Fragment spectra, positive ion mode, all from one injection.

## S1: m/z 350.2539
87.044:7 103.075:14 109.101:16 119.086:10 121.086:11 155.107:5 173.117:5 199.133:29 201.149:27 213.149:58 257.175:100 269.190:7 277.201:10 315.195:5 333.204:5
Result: C17H36NO6+; most likely C17H32O6 as [M+NH4]+. No structure assigned. (p = 0.90). RT 9.2 min.

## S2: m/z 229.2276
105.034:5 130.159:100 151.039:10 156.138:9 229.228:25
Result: C13H29N2O+; most likely C13H28N2O as [M+H]+. No structure assigned. (p = 0.98). RT 10.0 min.
Possible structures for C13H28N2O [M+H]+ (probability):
- 1,1,3-tributylurea, CCCCNC(=O)N(CCCC)CCCC: 22%
- something else: 78%

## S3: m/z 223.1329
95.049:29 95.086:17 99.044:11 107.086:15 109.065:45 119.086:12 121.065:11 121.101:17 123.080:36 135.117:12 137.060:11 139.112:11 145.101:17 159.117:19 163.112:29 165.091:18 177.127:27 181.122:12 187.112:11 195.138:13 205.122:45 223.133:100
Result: Level 3: related to the [M+H]+ ion of 1,2-Dihydro-alpha-santonin, CC1=C2C3OC(=O)C(C)C3CCC2(C)CCC1=O, with -C2H2 (-26.0157 Da). (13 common, 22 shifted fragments) Ion C13H19O3+, neutral C13H18O3. The link is tentative. RT 7.2 min.

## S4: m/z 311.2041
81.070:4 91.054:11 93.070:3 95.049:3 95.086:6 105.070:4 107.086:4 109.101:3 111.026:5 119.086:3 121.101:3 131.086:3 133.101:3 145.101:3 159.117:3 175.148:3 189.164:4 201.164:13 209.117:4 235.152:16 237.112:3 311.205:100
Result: Level 4: C18H31O2S+. RT 9.6 min.

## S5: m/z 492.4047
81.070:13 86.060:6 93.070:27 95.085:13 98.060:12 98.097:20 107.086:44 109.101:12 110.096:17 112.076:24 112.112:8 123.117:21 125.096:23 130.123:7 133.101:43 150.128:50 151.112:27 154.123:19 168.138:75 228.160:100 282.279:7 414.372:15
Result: Ion formula C30H54NO4+; adduct and structure open. (p = 0.91). RT 11.7 min.

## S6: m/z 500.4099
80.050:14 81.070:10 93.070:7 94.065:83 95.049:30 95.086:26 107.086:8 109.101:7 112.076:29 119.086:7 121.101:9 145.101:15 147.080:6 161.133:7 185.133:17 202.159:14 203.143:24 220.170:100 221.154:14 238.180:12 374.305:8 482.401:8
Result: Ion formula C32H54NO3+; adduct and structure open. (p = 0.91). RT 11.6 min.

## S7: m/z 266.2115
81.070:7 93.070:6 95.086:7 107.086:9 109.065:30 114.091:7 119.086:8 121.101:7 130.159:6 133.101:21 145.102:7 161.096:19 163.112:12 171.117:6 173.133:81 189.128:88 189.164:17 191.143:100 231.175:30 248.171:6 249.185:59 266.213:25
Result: Ion formula C16H28NO2+; adduct and structure open. (p = 1.00). RT 9.6 min.

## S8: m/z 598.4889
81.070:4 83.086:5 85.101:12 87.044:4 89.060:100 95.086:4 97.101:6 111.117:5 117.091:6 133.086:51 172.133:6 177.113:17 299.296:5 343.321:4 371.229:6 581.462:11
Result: Ion formula C31H68NO9+; adduct and structure open. (p = 1.00). RT 11.7 min.

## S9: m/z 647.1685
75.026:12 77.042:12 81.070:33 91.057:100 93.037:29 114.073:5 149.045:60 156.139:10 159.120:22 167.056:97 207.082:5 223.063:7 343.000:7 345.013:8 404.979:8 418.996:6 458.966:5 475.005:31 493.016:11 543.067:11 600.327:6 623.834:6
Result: Precursor ion composition C32H26F3N6O4S+; no structure assigned. RT 12.3 min.

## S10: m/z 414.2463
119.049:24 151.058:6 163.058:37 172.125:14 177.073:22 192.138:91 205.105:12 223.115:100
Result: Level 4: C25H35NO2S | [M+H]+. RT 8.0 min.

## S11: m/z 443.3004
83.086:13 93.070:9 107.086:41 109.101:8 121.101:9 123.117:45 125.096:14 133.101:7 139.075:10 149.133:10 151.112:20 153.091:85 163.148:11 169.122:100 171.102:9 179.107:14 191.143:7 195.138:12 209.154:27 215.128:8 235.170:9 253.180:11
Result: C24H43O7+; most likely C24H42O7 as [M+H]+. No structure assigned. (p = 0.85). RT 9.4 min.

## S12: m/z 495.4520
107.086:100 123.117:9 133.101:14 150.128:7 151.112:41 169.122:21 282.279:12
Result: Ion formula C30H59N2O3+; adduct and structure open. Another ion of the same compound would help confirm this. (p = 0.91). RT 11.5 min.

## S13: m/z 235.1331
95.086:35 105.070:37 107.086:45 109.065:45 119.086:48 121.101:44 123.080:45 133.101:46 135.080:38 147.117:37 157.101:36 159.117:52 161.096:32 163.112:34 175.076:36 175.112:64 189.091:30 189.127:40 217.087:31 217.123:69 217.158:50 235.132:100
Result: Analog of Eremofortin B (C=C(C)C1CC2(C)C(=CC1=O)C1OC1C(O)C2C); mass difference -14.0157, -CH2. 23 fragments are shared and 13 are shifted. So [M+H]+ of C14H18O3. Most simply one CH2 fewer (demethylated form or lower homolog), position undetermined. The link is tentative. RT 6.2 min.

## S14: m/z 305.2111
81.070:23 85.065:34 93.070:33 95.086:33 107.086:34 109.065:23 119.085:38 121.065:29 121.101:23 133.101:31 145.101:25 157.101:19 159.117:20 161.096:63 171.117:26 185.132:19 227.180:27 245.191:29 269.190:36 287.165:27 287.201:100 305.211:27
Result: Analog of nandrolone (CC12CCC3C4=C(CCC3C1CCC2O)CC(=O)CC4); mass difference +30.0106, +CH2O. (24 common, 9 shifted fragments) Ion C19H29O3+, neutral C19H28O3. The link is tentative. RT 8.6 min.

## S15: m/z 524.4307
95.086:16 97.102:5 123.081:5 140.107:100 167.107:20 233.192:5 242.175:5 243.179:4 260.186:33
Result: Ion formula C31H58NO5+; adduct and structure open. (p = 0.96). RT 11.8 min.

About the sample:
Source given for the study: environmental samples
Mass spectrometer: Q Exactive
Study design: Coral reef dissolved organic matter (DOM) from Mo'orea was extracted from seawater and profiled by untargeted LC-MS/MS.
Method: Q Exactive LC-MS/MS, PPL extract
Setting: coral reef, Mo'orea
Material: seawater DOM (PPL extract)
Project: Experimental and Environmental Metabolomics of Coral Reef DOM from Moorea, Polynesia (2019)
